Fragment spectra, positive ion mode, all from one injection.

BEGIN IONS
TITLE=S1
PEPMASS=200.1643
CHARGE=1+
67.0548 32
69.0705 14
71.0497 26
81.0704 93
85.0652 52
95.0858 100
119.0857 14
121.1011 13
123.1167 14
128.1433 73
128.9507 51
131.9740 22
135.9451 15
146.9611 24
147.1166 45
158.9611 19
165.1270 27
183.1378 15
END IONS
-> Composition C11H22NO2+; not identified further. Estimated probability 0.96. Eluted at 2.8 min.
Peak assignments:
  m/z 67.0548 C5H7+ loss of C6H15NO2
  m/z 69.0705 C5H9+ loss of C6H13NO2
  m/z 71.0497 C4H7O+ loss of C7H15NO
  m/z 81.0704 C6H9+ loss of C5H13NO2
  m/z 85.0652 C5H9O+ loss of C6H13NO
  m/z 95.0858 C7H11+ loss of C4H11NO2
  m/z 119.0857 C9H11+ loss of C2H11NO2
  m/z 121.1011 C9H13+ loss of C2H9NO2
  m/z 123.1167 C9H15+ loss of C2H7NO2
  m/z 147.1166 C11H15+ loss of 2 H2O + NH3
  m/z 165.1270 C11H17O+ loss of H2O + NH3
  m/z 183.1378 C11H19O2+ loss of NH3

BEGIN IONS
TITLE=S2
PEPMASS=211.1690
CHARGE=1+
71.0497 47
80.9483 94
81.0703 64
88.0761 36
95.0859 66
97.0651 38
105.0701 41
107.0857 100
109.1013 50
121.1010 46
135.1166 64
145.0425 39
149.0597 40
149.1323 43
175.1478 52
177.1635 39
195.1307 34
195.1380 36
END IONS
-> Likely formula C13H22O2 ([M+H]+, ion C13H23O2+). Estimated probability 1.00. Eluted at 3.0 min.
Peak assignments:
  m/z 71.0497 C4H7O+ loss of C9H16O
  m/z 81.0703 C6H9+ loss of C7H14O2
  m/z 95.0859 C7H11+ loss of C6H12O2
  m/z 97.0651 C6H9O+ loss of C7H14O
  m/z 105.0701 C8H9+ loss of C5H14O2
  m/z 107.0857 C8H11+ loss of C5H12O2
  m/z 109.1013 C8H13+ loss of C5H10O2
  m/z 121.1010 C9H13+ loss of C4H10O2
  m/z 135.1166 C10H15+ loss of C3H8O2
  m/z 149.1323 C11H17+ loss of C2H6O2
  m/z 175.1478 C13H19+ loss of 2 H2O
  m/z 195.1380 C12H19O2+ loss of CH4
Structure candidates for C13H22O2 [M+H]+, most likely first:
  Neryl propionate, CCC(=O)OCC=C(C)CCC=C(C)C (0.16)
  [(2E,5Z)-undeca-2,5-dienyl] acetate, CCCCCC=CCC=CCOC(C)=O (0.06)
  prop-2-enyl 3,7-dimethyloct-6-enoate, C=CCOC(=O)CC(C)CCC=C(C)C (0.05)
  none of these (0.73)

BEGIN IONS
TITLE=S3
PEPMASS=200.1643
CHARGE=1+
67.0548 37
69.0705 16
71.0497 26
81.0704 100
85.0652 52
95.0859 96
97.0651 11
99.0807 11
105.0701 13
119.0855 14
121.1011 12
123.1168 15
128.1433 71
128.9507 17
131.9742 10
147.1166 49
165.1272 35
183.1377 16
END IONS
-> Composition C11H22NO2+; not identified further. Estimated probability 0.96. Eluted at 3.2 min.
Peak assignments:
  m/z 67.0548 C5H7+ loss of C6H15NO2
  m/z 69.0705 C5H9+ loss of C6H13NO2
  m/z 71.0497 C4H7O+ loss of C7H15NO
  m/z 81.0704 C6H9+ loss of C5H13NO2
  m/z 85.0652 C5H9O+ loss of C6H13NO
  m/z 95.0859 C7H11+ loss of C4H11NO2
  m/z 97.0651 C6H9O+ loss of C5H13NO
  m/z 99.0807 C6H11O+ loss of C5H11NO
  m/z 105.0701 C8H9+ loss of C3H13NO2
  m/z 119.0855 C9H11+ loss of C2H11NO2
  m/z 121.1011 C9H13+ loss of C2H9NO2
  m/z 123.1168 C9H15+ loss of C2H7NO2
  m/z 147.1166 C11H15+ loss of 2 H2O + NH3
  m/z 165.1272 C11H17O+ loss of H2O + NH3
  m/z 183.1377 C11H19O2+ loss of NH3

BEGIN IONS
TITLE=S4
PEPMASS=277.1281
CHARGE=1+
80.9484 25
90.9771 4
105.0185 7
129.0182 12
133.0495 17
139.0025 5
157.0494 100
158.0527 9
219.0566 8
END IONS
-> Triethyl citrate, CCOC(=O)CC(O)(CC(=O)OCC)C(=O)OCC; C12H20O7, [M+H]+. No standard was run. Likely class: Carboxylic acids and derivatives. Estimated probability 0.92. Eluted at 3.4 min.
Peak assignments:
  m/z 105.0185 C3H5O4+ loss of C9H16O3
  m/z 129.0182 C5H5O4+ loss of C7H16O3
  m/z 133.0495 C5H9O4+ loss of C7H12O3
  m/z 157.0494 C7H9O4+ loss of C5H12O3
Structure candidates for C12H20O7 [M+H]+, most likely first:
  Triethyl citrate, CCOC(=O)CC(O)(CC(=O)OCC)C(=O)OCC (0.92)
  none of these (0.08)

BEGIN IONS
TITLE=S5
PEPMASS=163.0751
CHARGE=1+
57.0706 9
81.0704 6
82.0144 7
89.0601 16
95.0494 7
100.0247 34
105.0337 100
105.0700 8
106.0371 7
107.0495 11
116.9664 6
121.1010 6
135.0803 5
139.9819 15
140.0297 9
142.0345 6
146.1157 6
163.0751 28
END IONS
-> Composition C10H11O2+; not identified further. Estimated probability 0.94. Eluted at 3.4 min.
Peak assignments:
  m/z 81.0704 C6H9+ loss of C4H2O2
  m/z 95.0494 C6H7O+ loss of C4H4O
  m/z 105.0337 C7H5O+ loss of C3H6O
  m/z 105.0700 C8H9+ loss of C2H2O2
  m/z 107.0495 C7H7O+ loss of C3H4O
  m/z 135.0803 C9H11O+ loss of CO
  m/z 163.0751 precursor
Structure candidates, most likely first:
  3-hydroxypropyl benzoate, O=C(OCCCO)c1ccccc1 as [M+H-H2O]+ (0.05)
  Benzoylacetone, CC(=O)CC(=O)c1ccccc1 as [M+H]+ (0.05)
  Allyl benzoate, C=CCOC(=O)c1ccccc1 as [M+H]+ (0.04)
  none of these (0.86)

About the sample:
Mass spectrometer: Q Exactive
Study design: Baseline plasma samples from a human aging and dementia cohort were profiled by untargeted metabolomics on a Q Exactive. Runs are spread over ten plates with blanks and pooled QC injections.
Run type: blank
Data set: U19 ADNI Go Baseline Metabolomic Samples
Keywords: plasma
Accession: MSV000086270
